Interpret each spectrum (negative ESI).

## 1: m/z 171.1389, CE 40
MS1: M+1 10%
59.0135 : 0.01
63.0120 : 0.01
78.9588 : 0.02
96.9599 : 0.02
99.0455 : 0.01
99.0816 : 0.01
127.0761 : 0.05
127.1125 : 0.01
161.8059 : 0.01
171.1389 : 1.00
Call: Likely formula C10H20O2 ([M-H]-, ion C10H19O2-). It comes off at 14.2 min.
Peak assignments: 59.0135 C2H3O2-; 99.0455 C5H7O2-; 99.0816 C6H11O-; 127.0761 C7H11O2-; 127.1125 C8H15O-; 171.1389 C10H19O2- (precursor)

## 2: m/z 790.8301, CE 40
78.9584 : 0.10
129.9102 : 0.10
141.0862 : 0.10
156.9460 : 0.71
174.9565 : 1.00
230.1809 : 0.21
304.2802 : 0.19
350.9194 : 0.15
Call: No confident match or formula. It comes off at 14.2 min.

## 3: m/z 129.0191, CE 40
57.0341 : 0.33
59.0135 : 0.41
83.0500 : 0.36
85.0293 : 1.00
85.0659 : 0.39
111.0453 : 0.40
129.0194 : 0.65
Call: The ion is C5H5O4-. It comes off at 14.2 min.
Peak assignments: 57.0341 C3H5O-; 59.0135 C2H3O2-; 85.0293 C4H5O2-; 129.0194 C5H5O4- (precursor)

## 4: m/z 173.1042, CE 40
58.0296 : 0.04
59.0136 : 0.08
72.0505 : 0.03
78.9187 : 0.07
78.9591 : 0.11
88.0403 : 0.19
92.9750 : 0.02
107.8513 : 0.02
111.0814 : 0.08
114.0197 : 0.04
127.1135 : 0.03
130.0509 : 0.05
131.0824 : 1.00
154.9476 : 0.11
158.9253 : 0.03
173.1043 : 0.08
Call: Likely formula C6H14N4O2 ([M-H]-, ion C6H13N4O2-). Likely class: Carboxylic acids and derivatives. It comes off at 14.2 min.
Peak assignments: 58.0296 C2H4NO-; 59.0136 C2H3O2-; 88.0403 C3H6NO2-; 131.0824 C5H11N2O2-; 173.1043 C6H13N4O2- (precursor)
Possible structures for C6H14N4O2 [M-H]- (probability): Arginine, NC(N)=NCCCC(N)C(=O)O 17%; 3-amino-5-(diaminomethylideneamino)pentanoic acid, N=C(N)NCCC(N)CC(=O)O 3%; not listed 80%

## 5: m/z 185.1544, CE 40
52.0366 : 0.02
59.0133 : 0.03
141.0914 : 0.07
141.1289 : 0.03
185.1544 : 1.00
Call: Likely formula C11H22O2 ([M-H]-, ion C11H21O2-). It comes off at 14.2 min.
Peak assignments: 59.0133 C2H3O2-; 141.0914 C8H13O2-; 141.1289 C9H17O-; 185.1544 C11H21O2- (precursor)
Possible structures for C11H22O2 [M-H]- (probability): CCC(CCCC(C)C)CC(=O)O (in silico) 10%; CCC(C)CC(C)CC(C)C(=O)O 7%; 4-ethyl-3-propan-2-ylhexanoic acid, CCC(CC)C(CC(=O)O)C(C)C 7%; not listed 76%

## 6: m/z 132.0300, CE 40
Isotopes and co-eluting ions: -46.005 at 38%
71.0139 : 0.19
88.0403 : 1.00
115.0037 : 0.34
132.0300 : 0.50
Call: The ion is C4H6NO4-. It comes off at 14.2 min.
Peak assignments: 71.0139 C3H3O2-; 88.0403 C3H6NO2-; 115.0037 C4H3O4-; 132.0300 C4H6NO4- (precursor)

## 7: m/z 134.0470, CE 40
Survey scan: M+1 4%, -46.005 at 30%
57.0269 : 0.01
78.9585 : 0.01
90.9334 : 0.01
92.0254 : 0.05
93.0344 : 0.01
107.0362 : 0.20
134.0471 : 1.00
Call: The ion is C5H4N5-. It comes off at 14.2 min.
Peak assignments: 92.0254 C4H2N3-; 107.0362 C4H3N4-; 134.0471 C5H4N5- (precursor)

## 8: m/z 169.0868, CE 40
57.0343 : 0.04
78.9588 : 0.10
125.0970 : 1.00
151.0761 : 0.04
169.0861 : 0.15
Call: Likely formula C9H14O3 ([M-H]-, ion C9H13O3-). It comes off at 14.2 min.
Peak assignments: 57.0343 C3H5O-; 125.0970 C8H13O-; 169.0861 C9H13O3- (precursor)

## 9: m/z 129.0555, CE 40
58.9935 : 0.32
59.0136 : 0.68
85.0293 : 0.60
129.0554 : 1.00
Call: The ion is C6H9O3-. It comes off at 14.3 min.
Peak assignments: 59.0136 C2H3O2-; 85.0293 C4H5O2-; 129.0554 C6H9O3- (precursor)

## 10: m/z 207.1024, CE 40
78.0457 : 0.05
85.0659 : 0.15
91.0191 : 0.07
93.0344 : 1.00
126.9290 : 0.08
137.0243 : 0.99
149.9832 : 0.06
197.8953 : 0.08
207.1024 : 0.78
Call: Likely formula C12H16O3 ([M-H]-, ion C12H15O3-). Likely class: Benzene and substituted derivatives. It comes off at 14.3 min.
Peak assignments: 85.0659 C5H9O-; 93.0344 C6H5O-; 137.0243 C7H5O3-; 207.1024 C12H15O3- (precursor)
Possible structures for C12H16O3 [M-H]- (probability): Isoamyl salicylate, CC(C)CCOC(=O)c1ccccc1O 32%; Amyl salicylate, CCCCCOC(=O)c1ccccc1O 21%; 2-methylbutyl 2-hydroxybenzoate, CCC(C)COC(=O)c1ccccc1O 4%; not listed 43%

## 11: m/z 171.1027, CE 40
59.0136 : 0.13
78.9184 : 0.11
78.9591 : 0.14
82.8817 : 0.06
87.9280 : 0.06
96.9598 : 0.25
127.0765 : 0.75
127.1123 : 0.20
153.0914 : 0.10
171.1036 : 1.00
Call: The ion is C9H15O3-. It comes off at 14.3 min.
Peak assignments: 59.0136 C2H3O2-; 127.0765 C7H11O2-; 127.1123 C8H15O-; 153.0914 C9H13O2-; 171.1036 C9H15O3- (precursor)

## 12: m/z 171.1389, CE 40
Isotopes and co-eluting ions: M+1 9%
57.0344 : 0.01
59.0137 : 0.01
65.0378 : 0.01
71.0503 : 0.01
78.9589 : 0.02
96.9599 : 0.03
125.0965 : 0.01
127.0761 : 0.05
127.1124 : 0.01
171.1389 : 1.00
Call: Likely formula C10H20O2 ([M-H]-, ion C10H19O2-). It comes off at 14.3 min.
Peak assignments: 57.0344 C3H5O-; 59.0137 C2H3O2-; 71.0503 C4H7O-; 125.0965 C8H13O-; 127.0761 C7H11O2-; 127.1124 C8H15O-; 171.1389 C10H19O2- (precursor)

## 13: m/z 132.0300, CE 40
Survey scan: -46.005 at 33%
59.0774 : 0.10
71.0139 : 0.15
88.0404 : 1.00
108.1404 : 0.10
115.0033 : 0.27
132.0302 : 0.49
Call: The ion is C4H6NO4-. It comes off at 14.4 min.
Peak assignments: 71.0139 C3H3O2-; 88.0404 C3H6NO2-; 115.0033 C4H3O4-; 132.0302 C4H6NO4- (precursor)

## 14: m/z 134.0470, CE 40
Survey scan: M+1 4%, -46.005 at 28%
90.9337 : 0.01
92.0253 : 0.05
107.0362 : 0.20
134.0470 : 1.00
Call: The ion is C5H4N5-. It comes off at 14.4 min.
Peak assignments: 92.0253 C4H2N3-; 107.0362 C4H3N4-; 134.0470 C5H4N5- (precursor)

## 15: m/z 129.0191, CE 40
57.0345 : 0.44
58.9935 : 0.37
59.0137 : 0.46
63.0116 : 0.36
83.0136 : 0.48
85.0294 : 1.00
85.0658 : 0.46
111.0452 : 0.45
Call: The ion is C5H5O4-. It comes off at 14.4 min.
Peak assignments: 57.0345 C3H5O-; 59.0137 C2H3O2-; 83.0136 C4H3O2-; 85.0294 C4H5O2-

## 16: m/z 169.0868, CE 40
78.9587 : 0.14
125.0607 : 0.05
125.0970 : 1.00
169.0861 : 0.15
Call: Likely formula C9H14O3 ([M-H]-, ion C9H13O3-). It comes off at 14.4 min.
Peak assignments: 125.0607 C7H9O2-; 125.0970 C8H13O-; 169.0861 C9H13O3- (precursor)

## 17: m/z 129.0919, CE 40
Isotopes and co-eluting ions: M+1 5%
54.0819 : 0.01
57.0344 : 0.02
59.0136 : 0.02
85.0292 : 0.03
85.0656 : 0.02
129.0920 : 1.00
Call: Likely formula C7H14O2 ([M-H]-, ion C7H13O2-). It comes off at 14.5 min.
Peak assignments: 57.0344 C3H5O-; 59.0136 C2H3O2-; 85.0292 C4H5O2-; 85.0656 C5H9O-; 129.0920 C7H13O2- (precursor)
Possible structures for C7H14O2 [M-H]- (probability): 2,2-Dimethylpentanoic acid, CCCC(C)(C)C(=O)O 16%; 2-Ethyl-2-methylbutanoic acid, CCC(C)(CC)C(=O)O 9%; 3,4-dimethyl valeric acid, CC(C)C(C)CC(=O)O 7%; CCCC(C)CC(=O)O 5%; 2,2,3-trimethylbutanoic acid, CC(C)C(C)(C)C(=O)O 5%; not listed 58%

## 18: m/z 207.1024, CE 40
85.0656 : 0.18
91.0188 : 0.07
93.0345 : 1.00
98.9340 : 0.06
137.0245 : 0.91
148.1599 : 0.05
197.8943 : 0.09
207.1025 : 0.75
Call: Likely formula C12H16O3 ([M-H]-, ion C12H15O3-). Likely class: Benzene and substituted derivatives. It comes off at 14.5 min.
Peak assignments: 85.0656 C5H9O-; 93.0345 C6H5O-; 137.0245 C7H5O3-; 207.1025 C12H15O3- (precursor)
Possible structures for C12H16O3 [M-H]- (probability): Isoamyl salicylate, CC(C)CCOC(=O)c1ccccc1O 32%; Amyl salicylate, CCCCCOC(=O)c1ccccc1O 21%; 2-methylbutyl 2-hydroxybenzoate, CCC(C)COC(=O)c1ccccc1O 4%; not listed 43%

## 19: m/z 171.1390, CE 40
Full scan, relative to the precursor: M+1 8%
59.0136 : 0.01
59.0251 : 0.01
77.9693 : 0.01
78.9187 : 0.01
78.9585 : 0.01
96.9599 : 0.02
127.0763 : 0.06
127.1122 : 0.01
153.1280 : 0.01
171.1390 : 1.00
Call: Likely formula C10H20O2 ([M-H]-, ion C10H19O2-). It comes off at 14.5 min.
Peak assignments: 59.0136 C2H3O2-; 127.0763 C7H11O2-; 127.1122 C8H15O-; 153.1280 C10H17O-; 171.1390 C10H19O2- (precursor)

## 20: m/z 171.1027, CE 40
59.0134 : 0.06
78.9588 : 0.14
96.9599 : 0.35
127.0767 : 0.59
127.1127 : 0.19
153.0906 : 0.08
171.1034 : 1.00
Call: The ion is C9H15O3-. It comes off at 14.5 min.
Peak assignments: 59.0134 C2H3O2-; 127.0767 C7H11O2-; 127.1127 C8H15O-; 171.1034 C9H15O3- (precursor)

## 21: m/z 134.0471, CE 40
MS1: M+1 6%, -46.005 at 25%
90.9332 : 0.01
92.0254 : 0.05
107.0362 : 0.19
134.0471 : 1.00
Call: The ion is C5H4N5-. It comes off at 14.6 min.
Peak assignments: 92.0254 C4H2N3-; 107.0362 C4H3N4-; 134.0471 C5H4N5- (precursor)

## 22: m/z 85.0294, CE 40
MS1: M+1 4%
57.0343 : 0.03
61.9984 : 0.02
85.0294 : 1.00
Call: The ion is C4H5O2-. This ion alone may not settle the call. It comes off at 14.6 min.
Peak assignments: 57.0343 C3H5O-; 85.0294 C4H5O2- (precursor)

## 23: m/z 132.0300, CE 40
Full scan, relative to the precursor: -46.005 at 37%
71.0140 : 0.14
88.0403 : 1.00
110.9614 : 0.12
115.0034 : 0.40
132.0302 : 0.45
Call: The ion is C4H6NO4-. It comes off at 14.6 min.
Peak assignments: 71.0140 C3H3O2-; 88.0403 C3H6NO2-; 115.0034 C4H3O4-; 132.0302 C4H6NO4- (precursor)

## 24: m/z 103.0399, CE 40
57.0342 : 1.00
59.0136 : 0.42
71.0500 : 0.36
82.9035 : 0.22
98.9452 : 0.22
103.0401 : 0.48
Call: The ion is C4H7O3-. It comes off at 14.6 min.
Peak assignments: 57.0342 C3H5O-; 59.0136 C2H3O2-; 103.0401 C4H7O3- (precursor)

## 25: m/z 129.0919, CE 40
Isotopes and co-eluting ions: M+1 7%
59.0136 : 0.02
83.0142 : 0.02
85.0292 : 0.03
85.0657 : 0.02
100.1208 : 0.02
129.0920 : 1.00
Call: Likely formula C7H14O2 ([M-H]-, ion C7H13O2-). It comes off at 14.6 min.
Peak assignments: 59.0136 C2H3O2-; 85.0292 C4H5O2-; 85.0657 C5H9O-; 129.0920 C7H13O2- (precursor)
Possible structures for C7H14O2 [M-H]- (probability): pentyl acetate, CCCCCOC(C)=O 32%; not listed 68%

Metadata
Mass spectrometer: Thermo Q Exactive HF-X Orbitrap
Preparation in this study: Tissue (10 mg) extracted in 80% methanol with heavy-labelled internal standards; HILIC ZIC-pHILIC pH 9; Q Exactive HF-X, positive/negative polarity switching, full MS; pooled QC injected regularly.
Method: data-dependent MS/MS, negative mode
Run type: pooled QC
Run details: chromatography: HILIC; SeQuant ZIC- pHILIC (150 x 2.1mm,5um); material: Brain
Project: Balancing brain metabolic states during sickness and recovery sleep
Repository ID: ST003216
